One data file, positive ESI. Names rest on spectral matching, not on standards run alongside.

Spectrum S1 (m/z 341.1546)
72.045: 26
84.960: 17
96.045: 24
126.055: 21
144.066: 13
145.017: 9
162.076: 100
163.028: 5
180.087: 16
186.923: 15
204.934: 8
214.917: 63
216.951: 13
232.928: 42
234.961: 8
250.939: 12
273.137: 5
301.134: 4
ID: Ion C12H25N2O9+, likely [M+H]+ of C12H24N2O9; structure open. Eluted at 70 s.
Assigned peaks: 72.045: C3H6NO+ | 96.045: C5H6NO+ | 126.055: C6H8NO2+ | 144.066: C6H10NO3+ | 162.076: C6H12NO4+ | 180.087: C6H14NO5+
Possible structures for C12H24N2O9 [M+H]+ (probability): Glycan Chitobiose, NC1C(OC2C(CO)OC(O)C(N)C2O)OC(CO)C(O)C1O 0.13 | lactosediamine, NC(C=O)C(O)C(OC1OC(CO)C(O)C(O)C1N)C(O)CO 0.11 | beta-GlcpN-(1->3)-GlcpN, NC1C(OC2C(N)C(O)OC(CO)C2O)OC(CO)C(O)C1O 0.08 | something else 0.68

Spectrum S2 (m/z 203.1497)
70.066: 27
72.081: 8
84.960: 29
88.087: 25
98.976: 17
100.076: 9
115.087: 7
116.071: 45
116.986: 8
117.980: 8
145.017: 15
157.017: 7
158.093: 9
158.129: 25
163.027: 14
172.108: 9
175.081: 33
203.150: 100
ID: Ion C8H19N4O2+, likely [M+H]+ of C8H18N4O2; structure open. Class: Carboxylic acids and derivatives. Eluted at 76 s.
Assigned peaks: 70.066: C4H8N+ | 72.081: C4H10N+ | 88.087: C3H10N3+ | 100.076: C5H10NO+ | 115.087: C5H11N2O+ (loss of C3H8N2O) | 116.071: C5H10NO2+ (loss of C3H9N3) | 158.093: C6H12N3O2+ (loss of C2H7N) | 158.129: C7H16N3O+ (loss of CH3NO) | 172.108: C7H14N3O2+ (loss of CH5N) | 203.150: C8H19N4O2+ precursor
Possible structures for C8H18N4O2 [M+H]+ (probability): Symmetric dimethylarginine, CN=C(NC)NCCCC(N)C(=O)O 0.15 | something else 0.85

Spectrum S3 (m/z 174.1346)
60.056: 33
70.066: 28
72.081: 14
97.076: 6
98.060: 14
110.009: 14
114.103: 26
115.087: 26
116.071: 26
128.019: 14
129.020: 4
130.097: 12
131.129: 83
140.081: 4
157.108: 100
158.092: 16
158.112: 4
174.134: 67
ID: Ion C6H16N5O+, likely [M+H]+ of C6H15N5O; structure open. Eluted at 81 s.
Assigned peaks: 70.066: C4H8N+ | 72.081: C4H10N+ | 97.076: C5H9N2+ (loss of CH7N3O) | 114.103: C5H12N3+ (loss of CH4N2O) | 115.087: C5H11N2O+ (loss of CH5N3) | 130.097: C5H12N3O+ (loss of CH4N2) | 131.129: C5H15N4+ (loss of HNCO) | 157.108: C6H13N4O+ (loss of NH3) | 174.134: C6H16N5O+ precursor
Possible structures for C6H15N5O [M+H]+ (probability): 4-(diaminomethylideneamino)butylurea, N=C(N)NCCCCNC(N)=O (in silico) 0.20 | something else 0.80

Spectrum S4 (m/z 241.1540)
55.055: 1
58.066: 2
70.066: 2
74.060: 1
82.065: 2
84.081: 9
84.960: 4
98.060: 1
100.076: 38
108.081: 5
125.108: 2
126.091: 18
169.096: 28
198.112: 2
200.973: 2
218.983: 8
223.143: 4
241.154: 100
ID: Composition C12H21N2O3+; not identified further. Eluted at 85 s.
Assigned peaks: 58.066: C3H8N+ | 82.065: C5H8N+ | 84.081: C5H10N+ | 100.076: C5H10NO+ | 108.081: C7H10N+ | 125.108: C7H13N2+ | 126.091: C7H12NO+ | 169.096: C8H13N2O2+ (loss of C4H8O) | 198.112: C10H16NO3+ (loss of C2H5N) | 223.143: C12H19N2O2+ (loss of H2O) | 241.154: C12H21N2O3+ precursor

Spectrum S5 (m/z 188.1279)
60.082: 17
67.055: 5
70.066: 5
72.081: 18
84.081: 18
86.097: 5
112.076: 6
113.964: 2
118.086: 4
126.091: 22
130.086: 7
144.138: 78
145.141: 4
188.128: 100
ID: Composition C9H18NO3+; not identified further. Eluted at 91 s.
Assigned peaks: 60.082: C3H10N+ | 67.055: C5H7+ | 70.066: C4H8N+ | 72.081: C4H10N+ | 84.081: C5H10N+ | 86.097: C5H12N+ | 112.076: C6H10NO+ (loss of C3H8O2) | 118.086: C5H12NO2+ (loss of C4H6O) | 126.091: C7H12NO+ (loss of C2H6O2) | 130.086: C6H12NO2+ (loss of C3H6O) | 144.138: C8H18NO+ (loss of CO2) | 188.128: C9H18NO3+ precursor

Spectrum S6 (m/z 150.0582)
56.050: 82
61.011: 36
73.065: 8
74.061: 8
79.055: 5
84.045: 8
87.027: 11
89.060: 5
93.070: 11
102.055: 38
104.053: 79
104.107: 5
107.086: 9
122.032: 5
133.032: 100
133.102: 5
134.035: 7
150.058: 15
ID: Putatively Methionine (C5H11NO2S, [M+H]+): CSCCC(N)C(=O)O. Class: Organic acids and derivatives > Carboxylic acids and derivatives. Eluted at 96 s.
Assigned peaks: 56.050: C3H6N+ (loss of C2H6O2S) | 61.011: C2H5S+ (loss of C3H7NO2) | 74.061: C3H8NO+ (loss of C2H4OS) | 84.045: C4H6NO+ (loss of CH6OS) | 87.027: C4H7S+ (loss of CH5NO2) | 102.055: C4H8NO2+ (loss of CH4S) | 104.053: C4H10NS+ (loss of CH2O2) | 133.032: C5H9O2S+ (loss of NH3) | 150.058: C5H12NO2S+ precursor

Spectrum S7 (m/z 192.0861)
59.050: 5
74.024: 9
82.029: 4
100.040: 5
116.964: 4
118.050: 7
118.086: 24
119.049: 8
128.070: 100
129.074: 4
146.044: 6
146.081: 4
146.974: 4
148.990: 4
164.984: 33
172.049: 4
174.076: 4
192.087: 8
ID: Ion C7H14NO5+, likely [M+H]+ of C7H13NO5; structure open. Class: Carboxylic acids and derivatives. Eluted at 97 s.
Assigned peaks: 59.050: C3H7O+ | 74.024: C2H4NO2+ | 82.029: C4H4NO+ | 100.040: C4H6NO2+ (loss of C3H8O3) | 118.050: C4H8NO3+ (loss of C3H6O2) | 118.086: C5H12NO2+ (loss of C2H2O3) | 128.070: C6H10NO2+ (loss of CH2O2 + H2O) | 146.044: C5H8NO4+ (loss of C2H6O) | 192.087: C7H14NO5+ precursor

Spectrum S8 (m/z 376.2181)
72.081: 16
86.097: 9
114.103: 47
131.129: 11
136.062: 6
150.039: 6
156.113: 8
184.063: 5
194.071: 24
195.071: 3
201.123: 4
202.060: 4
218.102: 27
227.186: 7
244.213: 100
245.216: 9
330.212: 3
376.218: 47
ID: Ion C15H30N5O6+, likely [M+H]+ of C15H29N5O6; structure open. Class: Carboxylic acids and derivatives. Eluted at 102 s.
Assigned peaks: 72.081: C4H10N+ | 86.097: C5H12N+ | 114.103: C5H12N3+ | 131.129: C5H15N4+ | 136.062: C5H6N5+ | 150.039: C4H8NO5+ | 156.113: C7H14N3O+ | 194.071: C12H8N3+ | 201.123: C9H17N2O3+ | 218.102: C9H16NO5+ | 227.186: C11H23N4O+ | 244.213: C11H26N5O+ | 376.218: C15H30N5O6+ precursor

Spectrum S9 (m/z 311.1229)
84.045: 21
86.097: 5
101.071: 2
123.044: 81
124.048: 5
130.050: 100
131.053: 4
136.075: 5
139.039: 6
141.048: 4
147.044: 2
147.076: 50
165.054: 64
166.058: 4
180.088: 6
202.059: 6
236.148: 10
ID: Ion C14H19N2O6+, likely [M+H]+ of C14H18N2O6; structure open. Class: Phenylpropanoic acids. Eluted at 102 s.
Assigned peaks: 84.045: C4H6NO+ | 86.097: C5H12N+ | 123.044: C7H7O2+ | 130.050: C5H8NO3+ | 136.075: C8H10NO+ | 139.039: C7H7O3+ | 147.076: C5H11N2O3+ | 165.054: C9H9O3+
Possible structures for C14H18N2O6 [M+H]+ (probability): NC(CCC(=O)NC(CC(=O)O)c1ccc(O)cc1)C(=O)O (in silico) 0.14 | something else 0.86

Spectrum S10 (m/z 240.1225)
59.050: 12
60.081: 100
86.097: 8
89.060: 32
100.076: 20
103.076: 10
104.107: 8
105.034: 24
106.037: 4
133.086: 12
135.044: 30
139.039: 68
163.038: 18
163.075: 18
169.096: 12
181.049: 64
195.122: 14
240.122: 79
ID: Composition C12H18NO4+; not identified further. Class: Carboxylic acids and derivatives. Eluted at 103 s.
Assigned peaks: 59.050: C3H7O+ | 60.081: C3H10N+ | 86.097: C5H12N+ | 89.060: C4H9O2+ | 100.076: C5H10NO+ | 103.076: C5H11O2+ | 104.107: C5H14NO+ | 105.034: C7H5O+ | 133.086: C6H13O3+ | 135.044: C8H7O2+ | 139.039: C7H7O3+ | 163.038: C9H7O3+ (loss of C3H11NO) | 163.075: C10H11O2+ (loss of C2H7NO2) | 181.049: C9H9O4+ (loss of C3H9N) | 240.122: C12H18NO4+ precursor
Possible structures for C12H17NO4 [M]+ (probability): 3-(3,4-dihydroxyphenyl)-2-(trimethylazaniumyl)propanoate, C[N+](C)(C)C(Cc1ccc(O)c(O)c1)C(=O)[O-] 0.40 | something else 0.60

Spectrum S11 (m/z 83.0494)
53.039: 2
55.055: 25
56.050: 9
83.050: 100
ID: Composition C5H7O+; not identified further. May be an in-source fragment. Eluted at 113 s.
Assigned peaks: 53.039: C4H5+ (loss of CH2O) | 55.055: C4H7+ (loss of CO) | 83.050: C5H7O+ precursor

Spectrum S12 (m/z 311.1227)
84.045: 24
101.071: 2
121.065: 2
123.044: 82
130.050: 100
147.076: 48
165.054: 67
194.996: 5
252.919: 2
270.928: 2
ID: Ion C14H19N2O6+, likely [M+H]+ of C14H18N2O6; structure open. Class: Phenylpropanoic acids. Eluted at 132 s.
Assigned peaks: 84.045: C4H6NO+ | 123.044: C7H7O2+ | 130.050: C5H8NO3+ | 147.076: C5H11N2O3+ | 165.054: C9H9O3+
Possible structures for C14H18N2O6 [M+H]+ (probability): NC(CCC(=O)NC(CC(=O)O)c1ccc(O)cc1)C(=O)O (in silico) 0.14 | something else 0.86

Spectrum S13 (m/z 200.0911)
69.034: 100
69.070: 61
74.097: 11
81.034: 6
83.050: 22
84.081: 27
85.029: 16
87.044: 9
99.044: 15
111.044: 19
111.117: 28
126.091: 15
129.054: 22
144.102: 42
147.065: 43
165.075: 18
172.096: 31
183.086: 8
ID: Composition C9H14NO4+; not identified further. Eluted at 134 s.
Assigned peaks: 69.034: C4H5O+ | 69.070: C5H9+ | 81.034: C5H5O+ | 83.050: C5H7O+ | 84.081: C5H10N+ | 85.029: C4H5O2+ | 87.044: C4H7O2+ | 99.044: C5H7O2+ | 111.044: C6H7O2+ (loss of C3H7NO2) | 126.091: C7H12NO+ (loss of C2H2O3) | 129.054: C6H9O3+ (loss of C3H5NO) | 144.102: C7H14NO2+ (loss of C2O2) | 147.065: C6H11O4+ (loss of C3H3N) | 172.096: C8H14NO3+ (loss of CO)

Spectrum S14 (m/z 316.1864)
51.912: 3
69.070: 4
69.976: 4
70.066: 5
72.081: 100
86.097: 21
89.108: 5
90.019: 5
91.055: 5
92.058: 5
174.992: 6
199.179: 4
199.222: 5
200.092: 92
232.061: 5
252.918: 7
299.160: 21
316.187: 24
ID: Ion C14H26N3O5+, likely [M+H]+ of C14H25N3O5; structure open. Class: Carboxylic acids and derivatives. Eluted at 134 s.
Assigned peaks: 70.066: C4H8N+ | 72.081: C4H10N+ | 86.097: C5H12N+ | 89.108: C4H13N2+ | 90.019: C2H4NO3+ | 91.055: C7H7+ | 200.092: C9H14NO4+ | 299.160: C14H23N2O5+ (loss of NH3) | 316.187: C14H26N3O5+ precursor
Possible structures for C14H25N3O5 [M+H]+ (probability): CC(C)CC(NC(=O)C1OC1C(=O)O)C(=O)NCCCCN 0.37 | CCC(C)C(NC(=O)C1OC1C(=O)O)C(=O)NCCCCN 0.11 | something else 0.52

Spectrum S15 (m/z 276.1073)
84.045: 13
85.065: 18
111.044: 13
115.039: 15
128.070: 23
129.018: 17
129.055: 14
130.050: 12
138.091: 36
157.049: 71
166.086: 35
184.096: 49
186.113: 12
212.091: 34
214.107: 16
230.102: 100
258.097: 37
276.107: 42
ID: Composition C11H18NO7+; not identified further. Class: Carboxylic acids and derivatives. Eluted at 145 s.
Assigned peaks: 84.045: C4H6NO+ | 85.065: C5H9O+ | 111.044: C6H7O2+ | 115.039: C5H7O3+ | 128.070: C6H10NO2+ | 129.018: C5H5O4+ | 129.055: C6H9O3+ | 130.050: C5H8NO3+ | 138.091: C8H12NO+ | 157.049: C7H9O4+ | 166.086: C9H12NO2+ | 184.096: C9H14NO3+ (loss of C2H4O4) | 186.113: C9H16NO3+ (loss of C2H2O4) | 212.091: C10H14NO4+ (loss of CH2O2 + H2O) | 214.107: C10H16NO4+ (loss of CH2O3) | 230.102: C10H16NO5+ (loss of CH2O2) | 258.097: C11H16NO6+ (loss of H2O) | 276.107: C11H18NO7+ precursor

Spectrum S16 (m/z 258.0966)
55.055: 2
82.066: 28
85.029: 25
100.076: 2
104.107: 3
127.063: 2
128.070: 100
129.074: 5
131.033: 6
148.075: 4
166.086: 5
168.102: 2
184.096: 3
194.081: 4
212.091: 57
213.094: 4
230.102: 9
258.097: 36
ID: Composition C11H16NO6+; not identified further. Class: Carboxylic acids and derivatives. Eluted at 148 s.
Assigned peaks: 82.066: C5H8N+ | 85.029: C4H5O2+ | 128.070: C6H10NO2+ | 131.033: C5H7O4+ | 166.086: C9H12NO2+ (loss of C2H4O4) | 194.081: C10H12NO3+ (loss of CH2O2 + H2O) | 212.091: C10H14NO4+ (loss of CH2O2) | 230.102: C10H16NO5+ (loss of CO) | 258.097: C11H16NO6+ precursor

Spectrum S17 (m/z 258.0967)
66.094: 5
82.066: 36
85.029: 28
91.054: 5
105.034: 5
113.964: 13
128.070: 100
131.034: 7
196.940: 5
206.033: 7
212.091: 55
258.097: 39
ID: Ion C11H16NO6+, likely [M+H]+ of C11H15NO6; structure open. Class: Carboxylic acids and derivatives. Eluted at 200 s.
Assigned peaks: 82.066: C5H8N+ | 85.029: C4H5O2+ | 91.054: C7H7+ | 105.034: C7H5O+ | 128.070: C6H10NO2+ | 131.034: C5H7O4+ | 212.091: C10H14NO4+ (loss of CH2O2) | 258.097: C11H16NO6+ precursor
Possible structures for C11H15NO6 [M+H]+ (probability): 2-(2,7-dioxoazepan-1-yl)pentanedioic acid, O=C(O)CCC(C(=O)O)N1C(=O)CCCCC1=O 0.44 | 2-(4-methyl-2,6-dioxopiperidin-1-yl)pentanedioic acid, CC1CC(=O)N(C(CCC(=O)O)C(=O)O)C(=O)C1 0.08 | something else 0.48

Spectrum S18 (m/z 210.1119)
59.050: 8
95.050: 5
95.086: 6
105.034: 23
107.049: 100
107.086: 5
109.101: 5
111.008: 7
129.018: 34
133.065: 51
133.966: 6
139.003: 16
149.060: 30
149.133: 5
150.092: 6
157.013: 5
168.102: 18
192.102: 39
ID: Composition C11H16NO3+; not identified further. Eluted at 235 s.
Assigned peaks: 59.050: C3H7O+ | 95.050: C6H7O+ | 95.086: C7H11+ | 105.034: C7H5O+ | 107.049: C7H7O+ | 107.086: C8H11+ | 109.101: C8H13+ | 111.008: C5H3O3+ (loss of C6H13N) | 133.065: C9H9O+ (loss of C2H7NO2) | 149.060: C9H9O2+ (loss of C2H7NO) | 150.092: C9H12NO+ (loss of C2H4O2) | 168.102: C9H14NO2+ (loss of C2H2O) | 192.102: C11H14NO2+ (loss of H2O)

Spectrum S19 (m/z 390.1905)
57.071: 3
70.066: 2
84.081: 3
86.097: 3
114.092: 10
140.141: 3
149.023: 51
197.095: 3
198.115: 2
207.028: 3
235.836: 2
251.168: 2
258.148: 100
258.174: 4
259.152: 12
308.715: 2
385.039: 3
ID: Composition C21H28NO6+; not identified further. Eluted at 436 s.
Assigned peaks: 114.092: C6H12NO+ | 149.023: C8H5O3+ | 258.148: C16H20NO2+

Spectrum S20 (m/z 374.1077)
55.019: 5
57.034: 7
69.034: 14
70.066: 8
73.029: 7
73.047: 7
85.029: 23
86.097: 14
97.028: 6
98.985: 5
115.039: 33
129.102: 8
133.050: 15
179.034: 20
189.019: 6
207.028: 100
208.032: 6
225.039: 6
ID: Composition C15H20NO10+; not identified further. Eluted at 440 s.
Assigned peaks: 55.019: C3H3O+ | 57.034: C3H5O+ | 69.034: C4H5O+ | 73.029: C3H5O2+ | 85.029: C4H5O2+ | 97.028: C5H5O2+ | 115.039: C5H7O3+ | 133.050: C5H9O4+ | 179.034: C9H7O4+ | 207.028: C10H7O5+ | 225.039: C10H9O6+

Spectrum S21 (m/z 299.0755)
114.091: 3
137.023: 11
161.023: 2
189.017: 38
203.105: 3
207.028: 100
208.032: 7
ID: Tentative composition C13H15O8+. Eluted at 460 s.
Assigned peaks: 137.023: C7H5O3+ | 207.028: C10H7O5+ (loss of C3H8O3)

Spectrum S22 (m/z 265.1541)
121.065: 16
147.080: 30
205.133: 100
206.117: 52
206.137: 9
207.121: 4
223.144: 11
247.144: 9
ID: Ion C14H21N2O3+, likely [M+H]+ of C14H20N2O3; structure open. Eluted at 462 s.
Assigned peaks: 121.065: C8H9O+ | 147.080: C10H11O+ | 205.133: C12H17N2O+ (loss of C2H4O2) | 206.117: C12H16NO2+ (loss of C2H5NO) | 223.144: C12H19N2O2+ (loss of C2H2O) | 247.144: C14H19N2O2+ (loss of H2O)

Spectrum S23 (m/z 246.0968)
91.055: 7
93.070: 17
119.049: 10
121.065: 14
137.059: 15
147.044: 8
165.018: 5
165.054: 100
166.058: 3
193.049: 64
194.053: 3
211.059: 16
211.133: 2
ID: Ion C10H16NO6+, likely [M+NH4]+ of C10H12O6; structure open. Eluted at 462 s.
Assigned peaks: 91.055: C7H7+ | 93.070: C7H9+ | 119.049: C8H7O+ | 121.065: C8H9O+ | 137.059: C8H9O2+ | 147.044: C9H7O2+ (loss of CH9NO4) | 165.018: C8H5O4+ (loss of C2H11NO2) | 165.054: C9H9O3+ (loss of CH7NO3) | 193.049: C10H9O4+ (loss of 2 H2O + NH3) | 211.059: C10H11O5+ (loss of H2O + NH3)

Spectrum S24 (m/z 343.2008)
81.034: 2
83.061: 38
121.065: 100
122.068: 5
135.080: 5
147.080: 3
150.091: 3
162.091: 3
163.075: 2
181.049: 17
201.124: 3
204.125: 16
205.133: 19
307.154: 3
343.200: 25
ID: Ion C20H27N2O3+, likely [M+H]+ of C20H26N2O3; structure open. Eluted at 462 s.
Assigned peaks: 83.061: C4H7N2+ | 121.065: C8H9O+ | 135.080: C9H11O+ | 204.125: C12H16N2O+• | 205.133: C12H17N2O+ | 343.200: C20H27N2O3+ precursor

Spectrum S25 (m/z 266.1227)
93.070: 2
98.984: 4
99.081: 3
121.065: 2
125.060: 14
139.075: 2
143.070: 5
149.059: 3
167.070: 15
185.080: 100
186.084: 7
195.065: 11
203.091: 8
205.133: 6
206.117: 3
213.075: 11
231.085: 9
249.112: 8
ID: Ion C10H20NO7+, likely [M+NH4]+ of C10H16O7; structure open. Eluted at 471 s.
Assigned peaks: 125.060: C7H9O2+ | 143.070: C7H11O3+ | 167.070: C9H11O3+ (loss of CH9NO4) | 185.080: C9H13O4+ (loss of CH7NO3) | 195.065: C10H11O4+ (loss of H9NO3) | 203.091: C9H15O5+ (loss of CH5NO2) | 213.075: C10H13O5+ (loss of 2 H2O + NH3) | 231.085: C10H15O6+ (loss of H2O + NH3)

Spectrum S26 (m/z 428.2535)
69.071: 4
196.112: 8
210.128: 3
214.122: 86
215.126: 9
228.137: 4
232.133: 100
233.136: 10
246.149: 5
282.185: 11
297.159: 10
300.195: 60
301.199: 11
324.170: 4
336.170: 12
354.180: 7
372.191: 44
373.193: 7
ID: Ion C24H34N3O4+, likely [M+H]+ of C24H33N3O4; structure open. Class: Carboxylic acids and derivatives. Eluted at 480 s.
Assigned peaks: 69.071: C5H9+ | 196.112: C14H14N+ | 214.122: C14H16NO+ | 228.137: C15H18NO+ | 232.133: C14H18NO2+ | 246.149: C15H20NO2+ | 282.185: C19H24NO+ | 297.159: C18H21N2O2+ | 300.195: C19H26NO2+ | 354.180: C20H24N3O3+ (loss of C4H10O) | 372.191: C20H26N3O4+ (loss of C4H8)
Possible structures for C24H33N3O4 [M+H]+ (probability): C=CC(C)(C)c1[nH]c2c(CC(O)C(C)(C)O)cccc2c1CC1NC(=O)C(C)NC1=O 0.08 | Rubrumazine C, C=CC(C)(C)c1[nH]c2ccc(CC(O)C(C)(C)O)cc2c1CC1NC(=O)C(C)NC1=O 0.05 | something else 0.87

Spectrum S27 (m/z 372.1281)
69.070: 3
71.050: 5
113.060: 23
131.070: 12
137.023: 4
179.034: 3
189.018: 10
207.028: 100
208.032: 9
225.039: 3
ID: Composition C16H22NO9+; not identified further. Eluted at 484 s.
Assigned peaks: 71.050: C4H7O+ | 113.060: C6H9O2+ | 131.070: C6H11O3+ | 207.028: C10H7O5+

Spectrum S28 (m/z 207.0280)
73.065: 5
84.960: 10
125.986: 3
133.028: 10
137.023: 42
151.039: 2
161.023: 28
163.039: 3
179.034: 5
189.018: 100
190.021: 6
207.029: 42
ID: Composition C10H7O5+; not identified further. Eluted at 484 s.
Assigned peaks: 133.028: C8H5O2+ (loss of C2H2O3) | 137.023: C7H5O3+ (loss of C3H2O2) | 161.023: C9H5O3+ (loss of CH2O2) | 179.034: C9H7O4+ (loss of CO) | 207.029: C10H7O5+ precursor

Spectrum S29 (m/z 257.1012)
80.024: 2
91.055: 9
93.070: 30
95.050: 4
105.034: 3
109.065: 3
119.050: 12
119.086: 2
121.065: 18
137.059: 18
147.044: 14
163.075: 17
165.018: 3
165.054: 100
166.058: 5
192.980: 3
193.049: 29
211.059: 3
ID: Ion C12H17O6+, likely [M+H]+ of C12H16O6; structure open. Eluted at 487 s.
Assigned peaks: 91.055: C7H7+ | 93.070: C7H9+ | 95.050: C6H7O+ | 119.050: C8H7O+ | 121.065: C8H9O+ | 137.059: C8H9O2+ | 147.044: C9H7O2+ | 163.075: C10H11O2+ (loss of C2H6O4) | 165.054: C9H9O3+ (loss of C3H8O3) | 193.049: C10H9O4+ (loss of C2H8O2)

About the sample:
Organisms in the study include: Bacteria, Fungi
Instrument: Q Exactive Plus
Sample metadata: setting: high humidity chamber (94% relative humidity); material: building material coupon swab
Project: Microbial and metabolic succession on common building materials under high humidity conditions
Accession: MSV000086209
